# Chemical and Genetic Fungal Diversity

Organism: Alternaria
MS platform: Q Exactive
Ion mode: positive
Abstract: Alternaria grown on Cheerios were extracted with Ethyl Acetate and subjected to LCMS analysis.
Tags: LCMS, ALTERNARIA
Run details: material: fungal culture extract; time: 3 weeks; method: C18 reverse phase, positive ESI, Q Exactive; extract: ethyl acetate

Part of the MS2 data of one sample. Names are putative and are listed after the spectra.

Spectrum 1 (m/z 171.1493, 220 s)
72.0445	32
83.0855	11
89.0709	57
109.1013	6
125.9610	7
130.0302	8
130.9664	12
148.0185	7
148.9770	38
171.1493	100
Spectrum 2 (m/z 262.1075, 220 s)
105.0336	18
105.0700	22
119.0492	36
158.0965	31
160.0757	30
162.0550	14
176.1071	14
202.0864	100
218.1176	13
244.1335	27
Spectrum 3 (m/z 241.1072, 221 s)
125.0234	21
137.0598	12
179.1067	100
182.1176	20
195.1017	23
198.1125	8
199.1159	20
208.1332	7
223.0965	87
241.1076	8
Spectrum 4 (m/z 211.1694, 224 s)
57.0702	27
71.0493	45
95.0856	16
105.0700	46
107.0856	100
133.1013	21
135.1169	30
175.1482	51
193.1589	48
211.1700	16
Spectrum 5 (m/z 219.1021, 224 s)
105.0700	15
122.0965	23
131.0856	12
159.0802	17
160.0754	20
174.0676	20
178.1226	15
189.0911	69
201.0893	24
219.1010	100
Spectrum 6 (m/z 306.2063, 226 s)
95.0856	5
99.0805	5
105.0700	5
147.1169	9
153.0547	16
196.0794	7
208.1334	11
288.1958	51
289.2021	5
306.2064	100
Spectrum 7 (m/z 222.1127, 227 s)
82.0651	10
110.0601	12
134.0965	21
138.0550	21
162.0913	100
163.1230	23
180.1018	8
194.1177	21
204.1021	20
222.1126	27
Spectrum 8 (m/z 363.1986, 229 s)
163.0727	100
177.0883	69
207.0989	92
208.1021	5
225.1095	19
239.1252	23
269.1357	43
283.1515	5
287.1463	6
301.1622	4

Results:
1 (171.1493): Ion formula C9H19N2O+; adduct and structure open.
Assigned peaks: 72.0445: C3H6NO+ (loss of C6H13N); 83.0855: C6H11+ (loss of C3H8N2O); 89.0709: C3H9N2O+ (loss of C6H10); 109.1013: C8H13+ (loss of CH6N2O); 171.1493: precursor
Candidates for C9H18N2O [M+H]+, with the chance of each: 3-Cyclohexyl-1,1-dimethylurea, CN(C)C(=O)NC1CCCCC1 (0.18); not listed (0.82)
2 (262.1075): Ion formula C14H16NO4+; adduct and structure open.
Assigned peaks: 105.0336: C7H5O+ (loss of C7H11NO3); 105.0700: C8H9+ (loss of C6H7NO4); 119.0492: C8H7O+ (loss of C6H9NO3); 158.0965: C11H12N+ (loss of C3H4O4); 160.0757: C10H10NO+ (loss of C4H6O3); 162.0550: C9H8NO2+ (loss of C5H8O2); 176.1071: C11H14NO+ (loss of C3H2O3); 202.0864: C12H12NO2+ (loss of C2H4O2); 218.1176: C13H16NO2+ (loss of CO2)
3 (241.1072): Likely formula C12H16O5 ([M+H]+, ion C12H17O5+).
Assigned peaks: 125.0234: C6H5O3+ (loss of C6H12O2); 137.0598: C8H9O2+ (loss of C4H8O3); 179.1067: C11H15O2+ (loss of CH2O3); 195.1017: C11H15O3+ (loss of CH2O2); 223.0965: C12H15O4+ (loss of H2O); 241.1076: precursor
4 (211.1694): The ion is best explained as C13H23O2+.
Assigned peaks: 57.0702: C4H9+ (loss of C9H14O2); 71.0493: C4H7O+ (loss of C9H16O); 95.0856: C7H11+ (loss of C6H12O2); 105.0700: C8H9+ (loss of C5H14O2); 107.0856: C8H11+ (loss of C5H12O2); 133.1013: C10H13+ (loss of C3H10O2); 135.1169: C10H15+ (loss of C3H8O2); 175.1482: C13H19+ (loss of 2 H2O); 193.1589: C13H21O+ (loss of H2O); 211.1700: precursor
5 (219.1021): Ion formula C13H15O3+; adduct and structure open. (p = 0.98).
Assigned peaks: 105.0700: C8H9+ (loss of C5H6O3); 131.0856: C10H11+ (loss of C3H4O3); 159.0802: C11H11O+ (loss of C2H4O2); 174.0676: C11H10O2+•; 189.0911: C12H13O2+ (loss of CH2O); 219.1010: precursor
Candidates for C13H16O4 [M+H-H2O]+, with the chance of each: CC(=O)c1ccc2c(c1)C(O)C(C(C)(C)O)O2 (0.14); not listed (0.86)
6 (306.2063): Ion formula C18H28NO3+; adduct and structure open. (p = 1.00).
Assigned peaks: 95.0856: C7H11+; 99.0805: C6H11O+; 105.0700: C8H9+; 147.1169: C11H15+ (loss of C7H13NO3); 153.0547: C8H9O3+ (loss of C10H19N); 208.1334: C12H18NO2+ (loss of C6H10O); 288.1958: C18H26NO2+ (loss of H2O); 306.2064: precursor
7 (222.1127): Ion formula C12H16NO3+; adduct and structure open. (p = 0.98).
Assigned peaks: 82.0651: C5H8N+ (loss of C7H8O3); 110.0601: C6H8NO+ (loss of C6H8O2); 134.0965: C9H12N+ (loss of C3H4O3); 138.0550: C7H8NO2+ (loss of C5H8O); 162.0913: C10H12NO+ (loss of C2H4O2); 180.1018: C10H14NO2+ (loss of C2H2O); 194.1177: C11H16NO2+ (loss of CO); 204.1021: C12H14NO2+ (loss of H2O); 222.1126: precursor
8 (363.1986): Likely formula C13H26N6O6 ([M+H]+, ion C13H27N6O6+). (p = 0.94).
Assigned peaks: 163.0727: C6H7N6+; 177.0883: C7H9N6+ (loss of C6H18O6); 269.1357: C10H17N6O3+ (loss of C3H10O3); 283.1515: C11H19N6O3+ (loss of C2H8O3); 287.1463: C10H19N6O4+ (loss of C3H8O2); 301.1622: C11H21N6O4+ (loss of C2H6O2)
Candidates for C13H26N6O6 [M+H]+, with the chance of each: COCN(CO)c1nc(N(CO)COC)nc(N(COC)COC)n1 (0.46); COCN(COC)c1nc(N(CO)CO)nc(N(COC)COC)n1 (0.23); not listed (0.31)
